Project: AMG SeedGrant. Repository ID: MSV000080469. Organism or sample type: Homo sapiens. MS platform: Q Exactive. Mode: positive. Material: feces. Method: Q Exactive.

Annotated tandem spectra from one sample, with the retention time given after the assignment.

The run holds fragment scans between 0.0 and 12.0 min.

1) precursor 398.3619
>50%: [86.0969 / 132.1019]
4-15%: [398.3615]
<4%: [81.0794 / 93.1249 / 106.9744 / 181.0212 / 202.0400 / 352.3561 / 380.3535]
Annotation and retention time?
Peaks explained: 352.3561 C23H46NO+, 132.1019 C6H14NO2+, 86.0969 C5H12N+. C24H47NO3, [M+H]+, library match (level 2). SMILES CCCCCCCCCCCCCCCCCC(=O)NC(CC(C)C)C(=O)O Chain isomers are possible. tR 8.71 min.

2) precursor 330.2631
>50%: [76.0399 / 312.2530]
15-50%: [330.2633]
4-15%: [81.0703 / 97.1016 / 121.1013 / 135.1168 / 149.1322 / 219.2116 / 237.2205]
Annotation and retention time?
C18H35NO4, seen as [M+H]+. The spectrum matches 3-hydroxyhexadecanoyl glycine, CCCCCCCCCCCCCC(O)CC(=O)NCC(=O)O (MSI level 2). Branching and double-bond position are not determined by this spectrum. Compound class: Organic acids and derivatives / Carboxylic acids and derivatives. tR 6.83 min.

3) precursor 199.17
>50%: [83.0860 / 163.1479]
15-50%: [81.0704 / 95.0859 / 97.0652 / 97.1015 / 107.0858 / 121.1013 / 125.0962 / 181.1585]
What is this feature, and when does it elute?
The precursor loses H4O2 (two waters) to 163.1479. [M+H-H2O]+, C12H24O3, CCCCCCCCCC(O)CC(=O)O, 3-hydroxylauric acid [level 2] Chain, branch and double-bond positions are not determined. Compound class: Organic acids and derivatives > Hydroxy acids and derivatives. tR 7.19 min.

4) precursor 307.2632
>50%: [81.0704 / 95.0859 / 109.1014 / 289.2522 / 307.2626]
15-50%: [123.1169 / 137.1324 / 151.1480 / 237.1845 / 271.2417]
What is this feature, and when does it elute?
Main product ions: 289.2522 C20H33O+, 271.2417 C20H31+, 237.1845 C15H25O2+, 109.1014 C8H13+, 95.0859 C7H11+, 81.0704 C6H9+. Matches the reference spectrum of FA 20:2;O: C20H36O3, ion [M+H-H2O]+. The places of the oxygens and of any double bond are not determined. Belongs to fatty acid. tR 8.06 min.

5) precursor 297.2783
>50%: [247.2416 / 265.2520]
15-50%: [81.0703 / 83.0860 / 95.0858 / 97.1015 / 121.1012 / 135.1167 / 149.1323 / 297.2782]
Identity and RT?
Peaks explained: 265.2520 C18H33O+, 247.2416 C18H31+, 135.1167 C10H15+. Best formula C19H36O2 as [M+H]+; not identified further. tR 8.06 min.

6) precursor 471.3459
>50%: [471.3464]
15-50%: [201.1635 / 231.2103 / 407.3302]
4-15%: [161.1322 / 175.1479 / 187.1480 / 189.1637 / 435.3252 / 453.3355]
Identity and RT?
Assigned ions: 407.3302 C29H43O+, 201.1635 C15H21+. [M+H-H2O]+, C30H48O5, C12(C)CCC3(C(=O)O)CCC(C)C(C)C3C1=CCC1C3(C)CC(O)C(O)C(C)(CO)C3CCC12C, Asiatic Acid [level 2] Isomers are not excluded. Class: Lipids and lipid-like molecules / Prenol lipids. tR 7.15 min.

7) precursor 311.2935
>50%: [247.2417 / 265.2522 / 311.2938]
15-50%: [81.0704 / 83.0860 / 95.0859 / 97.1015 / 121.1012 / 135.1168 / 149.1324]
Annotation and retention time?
Assigned ions: 265.2522 C18H33O+, 247.2417 C18H31+, 135.1168 C10H15+, 97.1015 C7H13+. Lipid FA 18:1 ethyl ester (C20H38O2, [M+H]+), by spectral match. Belongs to fatty acid ester. tR 8.31 min.

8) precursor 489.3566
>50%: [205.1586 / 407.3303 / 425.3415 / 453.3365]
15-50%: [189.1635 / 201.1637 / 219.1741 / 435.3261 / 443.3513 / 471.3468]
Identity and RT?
Losses: H4O2 (two waters) to 453.3365. Formula C30H48O5, ion [M+H]+. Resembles euscaphic acid (CC1CCC2(C(=O)O)CCC3(C)C(=CCC4C5(C)CC(O)C(O)C(C)(C)C5CCC43C)C2C1(C)O) but not peak for peak; possibly an isomer. Could also be uncaric acid (CC1CCC2(C(=O)O)CCC3(C)C(=CCC4C5(C)CCC(O)C(C)(C)C5C(O)CC43C)C2C1(C)O). Compound class: Lipids and lipid-like molecules / Prenol lipids. tR 5.52 min.

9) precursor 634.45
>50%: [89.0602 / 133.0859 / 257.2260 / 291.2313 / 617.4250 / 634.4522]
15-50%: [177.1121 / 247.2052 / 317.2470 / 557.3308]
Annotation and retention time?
Losses: H3N (ammonia) to 617.4250. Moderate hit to Nonoxynol-9, CCCCCCCCCc1ccc(OCCOCCOCCOCCOCCOCCOCCOCCOCCO)cc1; C33H60O10 as [M+NH4]+. The formula is firmer than the structure. Belongs to Phenol ethers. tR 7.20 min.

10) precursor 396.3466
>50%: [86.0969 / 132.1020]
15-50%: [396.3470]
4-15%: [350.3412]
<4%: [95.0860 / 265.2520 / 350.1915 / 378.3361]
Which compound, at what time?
Lipid FA 18:1 amide of leucine (C24H45NO3, [M+H]+), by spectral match. Class: N-acyl amide. tR 8.30 min.

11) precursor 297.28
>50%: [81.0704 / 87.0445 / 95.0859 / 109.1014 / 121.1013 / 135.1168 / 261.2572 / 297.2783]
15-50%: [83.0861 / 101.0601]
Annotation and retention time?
Tentative: Lactobacillic acid (C19H36O2, [M+H]+), CCCCCCC1CC1CCCCCCCCCC(=O)O, or a close isomer. Class: Lipids and lipid-like molecules / Fatty Acyls. tR 7.29 min.
